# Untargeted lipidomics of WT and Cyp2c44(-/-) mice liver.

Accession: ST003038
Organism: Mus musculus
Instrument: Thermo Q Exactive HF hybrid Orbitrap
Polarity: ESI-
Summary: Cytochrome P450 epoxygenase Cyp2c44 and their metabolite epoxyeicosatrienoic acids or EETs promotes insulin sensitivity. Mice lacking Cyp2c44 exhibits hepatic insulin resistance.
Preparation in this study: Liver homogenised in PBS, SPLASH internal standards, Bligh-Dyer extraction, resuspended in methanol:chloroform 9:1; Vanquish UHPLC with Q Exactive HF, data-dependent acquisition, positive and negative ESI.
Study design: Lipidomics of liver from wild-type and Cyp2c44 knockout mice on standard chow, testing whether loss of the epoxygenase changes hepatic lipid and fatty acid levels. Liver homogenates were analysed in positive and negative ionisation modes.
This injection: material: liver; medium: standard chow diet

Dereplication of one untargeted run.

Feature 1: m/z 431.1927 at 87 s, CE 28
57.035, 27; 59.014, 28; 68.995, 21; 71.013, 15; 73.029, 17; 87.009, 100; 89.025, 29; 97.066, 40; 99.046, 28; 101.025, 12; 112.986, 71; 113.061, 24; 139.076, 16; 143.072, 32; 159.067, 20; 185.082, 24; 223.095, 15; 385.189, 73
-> Ion formula C20H31O10-; adduct and structure open.
Peak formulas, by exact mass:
  185.082 C9H13O4-
  159.067 C7H11O4-
  143.072 C7H11O3-
  139.076 C8H11O2-
  113.061 C6H9O2-
  101.025 C4H5O3-
  99.046 C5H7O2-
  97.066 C6H9O-
  89.025 C3H5O3-
  87.009 C3H3O3-
  73.029 C3H5O2-
  71.013 C3H3O2-
  59.014 C2H3O2-
  57.035 C3H5O-

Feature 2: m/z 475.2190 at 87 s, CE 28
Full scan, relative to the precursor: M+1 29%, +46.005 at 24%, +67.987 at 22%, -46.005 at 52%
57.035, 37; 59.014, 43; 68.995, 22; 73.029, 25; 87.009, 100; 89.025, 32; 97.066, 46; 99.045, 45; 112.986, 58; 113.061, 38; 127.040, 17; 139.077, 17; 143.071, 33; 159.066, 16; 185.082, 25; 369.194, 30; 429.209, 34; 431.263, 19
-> Ion formula C22H35O11-; adduct and structure open.
Peak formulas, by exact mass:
  369.194 C19H29O7-
  185.082 C9H13O4-
  159.066 C7H11O4-
  143.071 C7H11O3-
  139.077 C8H11O2-
  127.040 C6H7O3-
  113.061 C6H9O2-
  99.045 C5H7O2-
  97.066 C6H9O-
  89.025 C3H5O3-
  87.009 C3H3O3-
  73.029 C3H5O2-
  59.014 C2H3O2-
  57.035 C3H5O-

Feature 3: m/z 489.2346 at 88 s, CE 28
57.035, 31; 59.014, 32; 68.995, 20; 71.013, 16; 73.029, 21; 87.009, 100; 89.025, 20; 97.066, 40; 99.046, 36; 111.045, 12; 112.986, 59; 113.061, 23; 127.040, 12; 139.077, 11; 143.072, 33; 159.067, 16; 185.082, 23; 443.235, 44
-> Ion formula C23H37O11-; adduct and structure open.
Peak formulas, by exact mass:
  185.082 C9H13O4-
  159.067 C7H11O4-
  143.072 C7H11O3-
  139.077 C8H11O2-
  127.040 C6H7O3-
  113.061 C6H9O2-
  111.045 C6H7O2-
  99.046 C5H7O2-
  97.066 C6H9O-
  89.025 C3H5O3-
  87.009 C3H3O3-
  73.029 C3H5O2-
  71.013 C3H3O2-
  59.014 C2H3O2-
  57.035 C3H5O-

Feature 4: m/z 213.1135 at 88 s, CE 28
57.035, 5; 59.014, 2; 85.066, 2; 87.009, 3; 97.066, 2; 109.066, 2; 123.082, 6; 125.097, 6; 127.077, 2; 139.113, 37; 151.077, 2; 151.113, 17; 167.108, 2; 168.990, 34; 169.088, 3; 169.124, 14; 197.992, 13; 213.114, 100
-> Ion formula C11H17O4-; adduct and structure open.
Peak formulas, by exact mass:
  213.114 C11H17O4- precursor
  169.124 C10H17O2- (loss of CO2)
  169.088 C9H13O3- (loss of C2H4O)
  167.108 C10H15O2- (loss of CH2O2)
  151.113 C10H15O- (loss of CH2O3)
  151.077 C9H11O2- (loss of C2H6O2)
  139.113 C9H15O- (loss of C2H2O3)
  127.077 C7H11O2- (loss of C4H6O2)
  125.097 C8H13O- (loss of C3H4O3)
  123.082 C8H11O- (loss of C3H6O3)
  109.066 C7H9O-
  97.066 C6H9O-
  87.009 C3H3O3-
  85.066 C5H9O-
  59.014 C2H3O2-
  57.035 C3H5O-

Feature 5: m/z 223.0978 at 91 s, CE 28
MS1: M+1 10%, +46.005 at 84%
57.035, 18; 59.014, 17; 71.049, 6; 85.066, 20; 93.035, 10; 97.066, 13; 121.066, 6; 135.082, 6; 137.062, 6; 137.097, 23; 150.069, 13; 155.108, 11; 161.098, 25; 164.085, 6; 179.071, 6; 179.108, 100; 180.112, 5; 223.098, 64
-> Ion C12H15O4-, likely [M-H]- of C12H16O4; structure open.
Peak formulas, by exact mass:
  223.098 C12H15O4- precursor
  179.108 C11H15O2- (loss of CO2)
  179.071 C10H11O3- (loss of C2H4O)
  161.098 C11H13O- (loss of CH2O3)
  150.069 C9H10O2-•
  137.097 C9H13O- (loss of C3H2O3)
  137.062 C8H9O2- (loss of C4H6O2)
  135.082 C9H11O- (loss of C3H4O3)
  121.066 C8H9O-
  97.066 C6H9O-
  93.035 C6H5O-
  85.066 C5H9O-
  71.049 C4H7O-
  59.014 C2H3O2-
  57.035 C3H5O-

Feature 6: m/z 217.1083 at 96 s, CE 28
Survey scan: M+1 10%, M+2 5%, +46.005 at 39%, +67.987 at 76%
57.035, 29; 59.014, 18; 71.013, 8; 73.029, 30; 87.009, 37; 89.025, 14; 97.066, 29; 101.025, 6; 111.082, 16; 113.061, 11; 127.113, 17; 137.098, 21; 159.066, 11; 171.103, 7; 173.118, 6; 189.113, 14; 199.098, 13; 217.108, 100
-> Ion formula C10H17O5-; adduct and structure open.
Peak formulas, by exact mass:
  217.108 C10H17O5- precursor
  199.098 C10H15O4- (loss of H2O)
  189.113 C9H17O4- (loss of CO)
  173.118 C9H17O3- (loss of CO2)
  171.103 C9H15O3- (loss of CH2O2)
  159.066 C7H11O4- (loss of C3H6O)
  137.098 C9H13O- (loss of CH4O4)
  127.113 C8H15O- (loss of C2H2O4)
  113.061 C6H9O2-
  111.082 C7H11O-
  101.025 C4H5O3-
  97.066 C6H9O-
  89.025 C3H5O3-
  87.009 C3H3O3-
  73.029 C3H5O2-
  71.013 C3H3O2-
  59.014 C2H3O2-
  57.035 C3H5O-

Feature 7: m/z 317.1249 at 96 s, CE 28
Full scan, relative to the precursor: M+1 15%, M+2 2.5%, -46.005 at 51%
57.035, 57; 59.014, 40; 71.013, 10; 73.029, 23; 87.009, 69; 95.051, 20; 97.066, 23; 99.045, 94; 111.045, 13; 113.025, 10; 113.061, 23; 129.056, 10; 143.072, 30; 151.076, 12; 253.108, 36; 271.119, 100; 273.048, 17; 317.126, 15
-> Ion formula C14H21O8-; adduct and structure open.
Peak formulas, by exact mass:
  317.126 C14H21O8- precursor
  271.119 C13H19O6- (loss of CH2O2)
  253.108 C13H17O5- (loss of CH2O2 + H2O)
  151.076 C9H11O2-
  143.072 C7H11O3-
  129.056 C6H9O3-
  113.061 C6H9O2-
  113.025 C5H5O3-
  111.045 C6H7O2-
  99.045 C5H7O2-
  97.066 C6H9O-
  95.051 C6H7O-
  87.009 C3H3O3-
  73.029 C3H5O2-
  71.013 C3H3O2-
  59.014 C2H3O2-
  57.035 C3H5O-

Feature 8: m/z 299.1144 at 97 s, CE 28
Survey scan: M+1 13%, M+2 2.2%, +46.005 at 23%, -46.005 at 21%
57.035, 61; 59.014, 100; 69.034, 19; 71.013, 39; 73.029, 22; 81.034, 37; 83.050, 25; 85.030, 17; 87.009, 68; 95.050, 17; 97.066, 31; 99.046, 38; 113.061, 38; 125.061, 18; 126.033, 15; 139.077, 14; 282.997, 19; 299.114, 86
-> Best ion formula, uncertain: C14H19O7-.
Peak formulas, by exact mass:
  299.114 C14H19O7- precursor
  139.077 C8H11O2-
  126.033 C6H6O3-•
  125.061 C7H9O2-
  113.061 C6H9O2-
  99.046 C5H7O2-
  97.066 C6H9O-
  95.050 C6H7O-
  87.009 C3H3O3-
  85.030 C4H5O2-
  83.050 C5H7O-
  81.034 C5H5O-
  73.029 C3H5O2-
  71.013 C3H3O2-
  69.034 C4H5O-
  59.014 C2H3O2-
  57.035 C3H5O-

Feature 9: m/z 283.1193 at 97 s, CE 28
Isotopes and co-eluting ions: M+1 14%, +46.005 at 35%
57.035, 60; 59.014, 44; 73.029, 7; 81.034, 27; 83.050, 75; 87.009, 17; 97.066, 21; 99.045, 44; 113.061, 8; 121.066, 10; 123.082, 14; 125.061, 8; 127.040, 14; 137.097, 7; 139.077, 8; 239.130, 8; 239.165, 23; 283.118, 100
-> Ion C14H19O6-, likely [M-H]- of C14H20O6; structure open.
Peak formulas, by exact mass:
  283.118 C14H19O6- precursor
  139.077 C8H11O2-
  137.097 C9H13O-
  127.040 C6H7O3-
  125.061 C7H9O2-
  123.082 C8H11O-
  121.066 C8H9O-
  113.061 C6H9O2-
  99.045 C5H7O2-
  97.066 C6H9O-
  87.009 C3H3O3-
  83.050 C5H7O-
  81.034 C5H5O-
  73.029 C3H5O2-
  59.014 C2H3O2-
  57.035 C3H5O-

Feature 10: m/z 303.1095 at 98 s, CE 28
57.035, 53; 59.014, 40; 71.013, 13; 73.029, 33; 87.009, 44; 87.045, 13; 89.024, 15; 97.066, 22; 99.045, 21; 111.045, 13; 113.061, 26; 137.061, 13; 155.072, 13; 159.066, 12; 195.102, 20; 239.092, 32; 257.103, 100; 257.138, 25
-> Ion formula C13H19O8-; adduct and structure open.
Peak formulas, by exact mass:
  257.103 C12H17O6- (loss of CH2O2)
  239.092 C12H15O5- (loss of CH2O2 + H2O)
  195.102 C11H15O3-
  159.066 C7H11O4-
  155.072 C8H11O3-
  137.061 C8H9O2-
  113.061 C6H9O2-
  111.045 C6H7O2-
  99.045 C5H7O2-
  97.066 C6H9O-
  89.024 C3H5O3-
  87.045 C4H7O2-
  87.009 C3H3O3-
  73.029 C3H5O2-
  71.013 C3H3O2-
  59.014 C2H3O2-
  57.035 C3H5O-

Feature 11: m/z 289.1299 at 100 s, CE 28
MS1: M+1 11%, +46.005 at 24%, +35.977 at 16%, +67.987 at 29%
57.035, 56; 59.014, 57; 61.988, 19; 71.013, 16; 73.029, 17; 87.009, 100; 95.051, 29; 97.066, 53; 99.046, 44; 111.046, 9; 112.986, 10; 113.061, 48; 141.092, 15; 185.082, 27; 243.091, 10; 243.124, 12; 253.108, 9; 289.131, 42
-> Best ion formula, uncertain: C13H21O7-.
Peak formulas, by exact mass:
  289.131 C13H21O7- precursor
  253.108 C13H17O5- (loss of 2 H2O)
  243.124 C12H19O5- (loss of CH2O2)
  185.082 C9H13O4-
  141.092 C8H13O2-
  113.061 C6H9O2-
  111.046 C6H7O2-
  99.046 C5H7O2-
  97.066 C6H9O-
  95.051 C6H7O-
  87.009 C3H3O3-
  73.029 C3H5O2-
  71.013 C3H3O2-
  59.014 C2H3O2-
  57.035 C3H5O-

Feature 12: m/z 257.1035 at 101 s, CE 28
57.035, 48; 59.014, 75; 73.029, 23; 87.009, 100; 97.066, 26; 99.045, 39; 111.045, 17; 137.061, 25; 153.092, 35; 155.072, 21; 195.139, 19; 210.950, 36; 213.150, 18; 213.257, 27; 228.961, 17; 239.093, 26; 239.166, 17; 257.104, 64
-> Ion formula C12H17O6-; adduct and structure open.
Peak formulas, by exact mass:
  257.104 C12H17O6- precursor
  239.093 C12H15O5- (loss of H2O)
  155.072 C8H11O3-
  153.092 C9H13O2-
  137.061 C8H9O2-
  111.045 C6H7O2-
  99.045 C5H7O2-
  97.066 C6H9O-
  87.009 C3H3O3-
  73.029 C3H5O2-
  59.014 C2H3O2-
  57.035 C3H5O-

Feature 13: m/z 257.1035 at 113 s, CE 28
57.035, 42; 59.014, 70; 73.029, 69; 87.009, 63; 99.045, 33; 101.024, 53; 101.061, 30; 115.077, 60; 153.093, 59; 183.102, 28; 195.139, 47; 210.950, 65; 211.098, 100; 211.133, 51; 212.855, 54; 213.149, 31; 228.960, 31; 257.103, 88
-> Ion formula C12H17O6-; adduct and structure open.
Peak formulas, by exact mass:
  257.103 C12H17O6- precursor
  211.098 C11H15O4- (loss of CH2O2)
  183.102 C10H15O3- (loss of C2H2O3)
  153.093 C9H13O2-
  115.077 C6H11O2-
  101.061 C5H9O2-
  101.024 C4H5O3-
  99.045 C5H7O2-
  87.009 C3H3O3-
  73.029 C3H5O2-
  59.014 C2H3O2-
  57.035 C3H5O-

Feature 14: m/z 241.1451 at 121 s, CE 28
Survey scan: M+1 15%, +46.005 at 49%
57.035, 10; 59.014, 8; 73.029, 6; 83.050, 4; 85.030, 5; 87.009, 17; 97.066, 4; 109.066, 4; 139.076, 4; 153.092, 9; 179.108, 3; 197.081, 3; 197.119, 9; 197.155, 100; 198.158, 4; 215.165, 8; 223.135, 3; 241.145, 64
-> Ion formula C13H21O4-; adduct and structure open.
Peak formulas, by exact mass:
  241.145 C13H21O4- precursor
  197.155 C12H21O2- (loss of CO2)
  197.119 C11H17O3- (loss of C2H4O)
  153.092 C9H13O2- (loss of C4H8O2)
  87.009 C3H3O3-
  85.030 C4H5O2-
  73.029 C3H5O2-
  59.014 C2H3O2-
  57.035 C3H5O-

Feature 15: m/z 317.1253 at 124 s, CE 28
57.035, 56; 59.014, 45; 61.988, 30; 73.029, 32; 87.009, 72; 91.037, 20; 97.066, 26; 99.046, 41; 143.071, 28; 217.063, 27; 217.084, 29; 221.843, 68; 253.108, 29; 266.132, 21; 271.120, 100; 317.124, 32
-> Ion formula C14H21O8-; adduct and structure open.
Peak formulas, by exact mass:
  317.124 C14H21O8- precursor
  271.120 C13H19O6- (loss of CH2O2)
  253.108 C13H17O5- (loss of CH2O2 + H2O)
  143.071 C7H11O3-
  99.046 C5H7O2-
  97.066 C6H9O-
  87.009 C3H3O3-
  73.029 C3H5O2-
  59.014 C2H3O2-
  57.035 C3H5O-

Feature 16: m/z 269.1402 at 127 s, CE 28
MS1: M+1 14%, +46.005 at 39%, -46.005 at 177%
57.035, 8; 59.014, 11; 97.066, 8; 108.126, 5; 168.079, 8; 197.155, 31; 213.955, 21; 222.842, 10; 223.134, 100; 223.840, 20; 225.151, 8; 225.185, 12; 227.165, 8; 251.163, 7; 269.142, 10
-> Ion formula C14H21O5-; adduct and structure open. This ion alone may not settle the call.
Peak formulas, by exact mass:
  269.142 C14H21O5- precursor
  225.151 C13H21O3- (loss of CO2)
  223.134 C13H19O3- (loss of CH2O2)
  197.155 C12H21O2- (loss of C2O3)
  97.066 C6H9O-
  59.014 C2H3O2-
  57.035 C3H5O-

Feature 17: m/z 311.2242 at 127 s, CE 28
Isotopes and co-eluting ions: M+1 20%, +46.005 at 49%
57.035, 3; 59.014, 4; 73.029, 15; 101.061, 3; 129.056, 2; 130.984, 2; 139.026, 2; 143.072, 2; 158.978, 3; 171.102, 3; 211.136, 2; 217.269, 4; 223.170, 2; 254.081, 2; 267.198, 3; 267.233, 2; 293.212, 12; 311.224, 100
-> Best ion formula, uncertain: C18H31O4-.
Peak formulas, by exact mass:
  311.224 C18H31O4- precursor
  293.212 C18H29O3- (loss of H2O)
  267.233 C17H31O2- (loss of CO2)
  267.198 C16H27O3- (loss of C2H4O)
  171.102 C9H15O3-
  143.072 C7H11O3-
  129.056 C6H9O3-
  101.061 C5H9O2-
  73.029 C3H5O2-
  59.014 C2H3O2-
  57.035 C3H5O-

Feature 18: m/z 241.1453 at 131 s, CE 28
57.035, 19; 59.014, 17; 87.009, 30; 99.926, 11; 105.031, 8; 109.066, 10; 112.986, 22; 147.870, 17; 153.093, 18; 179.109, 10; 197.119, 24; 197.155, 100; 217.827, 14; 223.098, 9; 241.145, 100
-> Ion formula C13H21O4-; adduct and structure open.
Peak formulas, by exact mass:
  241.145 C13H21O4- precursor
  197.155 C12H21O2- (loss of CO2)
  197.119 C11H17O3- (loss of C2H4O)
  179.109 C11H15O2- (loss of C2H6O2)
  153.093 C9H13O2- (loss of C4H8O2)
  109.066 C7H9O-
  87.009 C3H3O3-
  59.014 C2H3O2-
  57.035 C3H5O-

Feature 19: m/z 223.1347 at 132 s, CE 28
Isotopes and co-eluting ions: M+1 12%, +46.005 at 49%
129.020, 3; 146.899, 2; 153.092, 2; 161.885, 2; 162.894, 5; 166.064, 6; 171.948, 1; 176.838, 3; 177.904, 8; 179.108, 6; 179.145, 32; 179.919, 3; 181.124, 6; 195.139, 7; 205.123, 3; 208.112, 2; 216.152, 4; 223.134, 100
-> Ion formula C13H19O3-; adduct and structure open.
Peak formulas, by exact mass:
  223.134 C13H19O3- precursor
  205.123 C13H17O2- (loss of H2O)
  195.139 C12H19O2- (loss of CO)
  181.124 C11H17O2- (loss of C2H2O)
  179.145 C12H19O- (loss of CO2)
  179.108 C11H15O2- (loss of C2H4O)
  166.064 C9H10O3-•
  153.092 C9H13O2- (loss of C4H6O)

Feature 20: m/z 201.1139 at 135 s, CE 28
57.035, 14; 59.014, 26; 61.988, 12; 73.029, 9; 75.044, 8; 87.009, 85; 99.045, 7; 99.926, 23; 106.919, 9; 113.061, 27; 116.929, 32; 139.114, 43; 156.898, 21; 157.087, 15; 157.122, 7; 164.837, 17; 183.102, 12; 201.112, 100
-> Ion formula C10H17O4-; adduct and structure open.
Peak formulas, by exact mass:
  201.112 C10H17O4- precursor
  183.102 C10H15O3- (loss of H2O)
  157.087 C8H13O3- (loss of C2H4O)
  139.114 C9H15O- (loss of CH2O3)
  113.061 C6H9O2- (loss of C4H8O2)
  99.045 C5H7O2-
  87.009 C3H3O3-
  73.029 C3H5O2-
  59.014 C2H3O2-
  57.035 C3H5O-

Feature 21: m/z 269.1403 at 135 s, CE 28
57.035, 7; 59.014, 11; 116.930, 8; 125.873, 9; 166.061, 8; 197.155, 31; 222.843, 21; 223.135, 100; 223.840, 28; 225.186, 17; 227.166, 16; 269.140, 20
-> Ion formula C14H21O5-; adduct and structure open. This ion alone may not settle the call.
Peak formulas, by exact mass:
  269.140 C14H21O5- precursor
  223.135 C13H19O3- (loss of CH2O2)
  197.155 C12H21O2- (loss of C2O3)
  59.014 C2H3O2-
  57.035 C3H5O-

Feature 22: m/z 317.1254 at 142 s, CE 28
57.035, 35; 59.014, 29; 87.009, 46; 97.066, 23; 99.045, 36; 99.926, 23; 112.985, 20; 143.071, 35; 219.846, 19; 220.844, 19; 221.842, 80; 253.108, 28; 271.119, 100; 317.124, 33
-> Ion formula C14H21O8-; adduct and structure open.
Peak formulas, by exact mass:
  317.124 C14H21O8- precursor
  271.119 C13H19O6- (loss of CH2O2)
  253.108 C13H17O5- (loss of CH2O2 + H2O)
  143.071 C7H11O3-
  99.045 C5H7O2-
  97.066 C6H9O-
  87.009 C3H3O3-
  59.014 C2H3O2-
  57.035 C3H5O-

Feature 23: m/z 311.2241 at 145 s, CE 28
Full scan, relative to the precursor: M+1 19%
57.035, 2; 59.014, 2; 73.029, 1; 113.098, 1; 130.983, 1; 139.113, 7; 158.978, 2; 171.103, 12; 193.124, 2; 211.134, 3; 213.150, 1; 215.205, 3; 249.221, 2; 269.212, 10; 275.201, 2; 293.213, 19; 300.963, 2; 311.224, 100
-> Ion formula C18H31O4-; adduct and structure open.
Peak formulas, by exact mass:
  311.224 C18H31O4- precursor
  293.213 C18H29O3- (loss of H2O)
  275.201 C18H27O2- (loss of 2 H2O)
  269.212 C16H29O3- (loss of C2H2O)
  213.150 C12H21O3- (loss of C6H10O)
  211.134 C12H19O3-
  193.124 C12H17O2-
  171.103 C9H15O3-
  139.113 C9H15O-
  113.098 C7H13O-
  73.029 C3H5O2-
  59.014 C2H3O2-
  57.035 C3H5O-

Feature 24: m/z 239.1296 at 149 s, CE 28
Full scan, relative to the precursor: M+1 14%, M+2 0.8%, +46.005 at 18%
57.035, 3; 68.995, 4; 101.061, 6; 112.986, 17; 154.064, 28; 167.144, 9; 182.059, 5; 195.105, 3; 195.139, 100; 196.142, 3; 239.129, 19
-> Ion formula C13H19O4-; adduct and structure open.
Peak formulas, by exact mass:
  239.129 C13H19O4- precursor
  195.139 C12H19O2- (loss of CO2)
  167.144 C11H19O- (loss of C2O3)
  154.064 C8H10O3-•
  101.061 C5H9O2-

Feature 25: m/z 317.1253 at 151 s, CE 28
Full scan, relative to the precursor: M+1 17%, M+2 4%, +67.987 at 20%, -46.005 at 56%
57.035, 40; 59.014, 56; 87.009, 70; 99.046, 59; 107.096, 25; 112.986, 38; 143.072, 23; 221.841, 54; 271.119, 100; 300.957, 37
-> Ion formula C14H21O8-; adduct and structure open.
Peak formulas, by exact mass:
  271.119 C13H19O6- (loss of CH2O2)
  143.072 C7H11O3-
  99.046 C5H7O2-
  87.009 C3H3O3-
  59.014 C2H3O2-
  57.035 C3H5O-

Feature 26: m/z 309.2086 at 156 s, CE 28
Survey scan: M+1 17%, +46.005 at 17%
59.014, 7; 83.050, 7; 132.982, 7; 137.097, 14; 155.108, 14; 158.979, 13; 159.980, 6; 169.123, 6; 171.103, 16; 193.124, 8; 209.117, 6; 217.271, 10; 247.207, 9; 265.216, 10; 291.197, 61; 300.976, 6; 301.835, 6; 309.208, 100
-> Ion formula C18H29O4-; adduct and structure open. Class: Fatty Acyls.
Peak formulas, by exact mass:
  309.208 C18H29O4- precursor
  291.197 C18H27O3- (loss of H2O)
  247.207 C17H27O- (loss of CH2O3)
  193.124 C12H17O2-
  171.103 C9H15O3-
  169.123 C10H17O2-
  155.108 C9H15O2-
  137.097 C9H13O-
  83.050 C5H7O-
  59.014 C2H3O2-

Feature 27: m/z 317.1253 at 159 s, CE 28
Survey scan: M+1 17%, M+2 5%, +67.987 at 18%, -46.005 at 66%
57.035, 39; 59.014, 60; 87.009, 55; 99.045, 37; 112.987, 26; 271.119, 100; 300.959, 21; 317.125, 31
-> Ion formula C14H21O8-; adduct and structure open.
Peak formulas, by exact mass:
  317.125 C14H21O8- precursor
  271.119 C13H19O6- (loss of CH2O2)
  99.045 C5H7O2-
  87.009 C3H3O3-
  59.014 C2H3O2-
  57.035 C3H5O-

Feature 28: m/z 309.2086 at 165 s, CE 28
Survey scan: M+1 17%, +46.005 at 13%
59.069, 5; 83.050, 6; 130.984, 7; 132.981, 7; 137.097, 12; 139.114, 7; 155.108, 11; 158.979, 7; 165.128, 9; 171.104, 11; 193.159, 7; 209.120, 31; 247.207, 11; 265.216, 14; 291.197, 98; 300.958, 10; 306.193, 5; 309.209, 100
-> Ion formula C18H29O4-; adduct and structure open. Class: Fatty Acyls.
Peak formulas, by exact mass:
  309.209 C18H29O4- precursor
  291.197 C18H27O3- (loss of H2O)
  247.207 C17H27O- (loss of CH2O3)
  193.159 C13H21O-
  171.104 C9H15O3-
  165.128 C11H17O-
  155.108 C9H15O2-
  139.114 C9H15O-
  137.097 C9H13O-
  83.050 C5H7O-

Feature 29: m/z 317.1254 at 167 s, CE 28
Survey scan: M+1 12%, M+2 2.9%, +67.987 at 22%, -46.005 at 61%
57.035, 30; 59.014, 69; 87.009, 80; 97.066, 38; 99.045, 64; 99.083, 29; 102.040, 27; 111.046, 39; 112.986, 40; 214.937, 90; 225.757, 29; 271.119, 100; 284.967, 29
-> Ion formula C14H21O8-; adduct and structure open.
Peak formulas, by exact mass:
  271.119 C13H19O6- (loss of CH2O2)
  111.046 C6H7O2-
  99.045 C5H7O2-
  97.066 C6H9O-
  87.009 C3H3O3-
  59.014 C2H3O2-
  57.035 C3H5O-
